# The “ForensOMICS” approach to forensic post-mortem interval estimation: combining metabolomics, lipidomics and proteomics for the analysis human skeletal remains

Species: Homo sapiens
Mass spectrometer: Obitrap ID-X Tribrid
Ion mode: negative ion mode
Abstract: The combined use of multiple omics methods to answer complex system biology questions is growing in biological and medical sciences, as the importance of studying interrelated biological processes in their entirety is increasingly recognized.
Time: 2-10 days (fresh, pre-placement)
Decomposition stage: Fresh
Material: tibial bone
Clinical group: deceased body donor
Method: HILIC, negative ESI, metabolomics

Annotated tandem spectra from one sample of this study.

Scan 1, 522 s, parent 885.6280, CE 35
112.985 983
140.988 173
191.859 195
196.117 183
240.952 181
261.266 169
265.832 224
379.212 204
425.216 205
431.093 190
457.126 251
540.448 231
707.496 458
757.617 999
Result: Ion formula C46H91N2NaO10P-; adduct and structure open. Another ion of the same compound would help confirm this.
Peak assignments: 112.985 = C2H2NaO4-; 196.117 = C7H18NO5-

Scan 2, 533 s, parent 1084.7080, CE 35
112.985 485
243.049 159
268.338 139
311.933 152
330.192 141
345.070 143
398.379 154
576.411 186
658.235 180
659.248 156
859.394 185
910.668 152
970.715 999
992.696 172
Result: Ion formula C56H103NNaO17-; adduct and structure open. Another ion of the same compound would help confirm this.
Peak assignments: 112.985 = C2H2NaO4-; 311.933 = C2H2NO17-; 330.192 = C16H28NO6-; 659.248 = C28H44NaO16-

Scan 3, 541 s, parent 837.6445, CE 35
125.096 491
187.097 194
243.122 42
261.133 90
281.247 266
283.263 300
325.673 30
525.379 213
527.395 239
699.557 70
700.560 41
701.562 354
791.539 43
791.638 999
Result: Ion formula C49H89O10-; adduct and structure open. Likely class: Glycerolipids.
Peak assignments: 125.096 = C8H13O-; 187.097 = C9H15O4-; 243.122 = C12H19O5-; 261.133 = C12H21O6-; 281.247 = C18H33O2-; 283.263 = C18H35O2-; 525.379 = C30H53O7-; 527.395 = C30H55O7-; 791.638 = C48H87O8- (CH2O2 lost)

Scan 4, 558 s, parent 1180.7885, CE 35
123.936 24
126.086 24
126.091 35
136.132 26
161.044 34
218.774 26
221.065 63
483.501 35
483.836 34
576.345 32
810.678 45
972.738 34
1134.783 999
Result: Ion formula C61H114NO20-; adduct and structure open.
Peak assignments: 221.065 = C8H13O7-; 810.678 = C48H92NO8-; 1134.783 = C60H112NO18- (CH2O2 lost)

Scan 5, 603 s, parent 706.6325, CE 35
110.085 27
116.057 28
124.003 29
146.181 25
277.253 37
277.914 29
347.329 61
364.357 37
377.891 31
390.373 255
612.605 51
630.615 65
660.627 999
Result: Ion formula C44H84NO5-; adduct and structure open.
Peak assignments: 347.329 = C24H43O-; 390.373 = C26H48NO-; 612.605 = C42H78NO- (C2H6O4 lost); 630.615 = C42H80NO2- (C2H4O3 lost); 660.627 = C43H82NO3- (CH2O2 lost)

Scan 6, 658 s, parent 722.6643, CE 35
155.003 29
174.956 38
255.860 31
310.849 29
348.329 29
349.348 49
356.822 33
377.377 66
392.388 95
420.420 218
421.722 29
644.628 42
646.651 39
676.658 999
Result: Ion formula C45H88NO5-; adduct and structure open.
Peak assignments: 349.348 = C24H45O-; 377.377 = C26H49O-; 392.388 = C26H50NO-; 420.420 = C28H54NO-; 644.628 = C43H82NO2- (C2H6O3 lost); 676.658 = C44H86NO3- (CH2O2 lost)
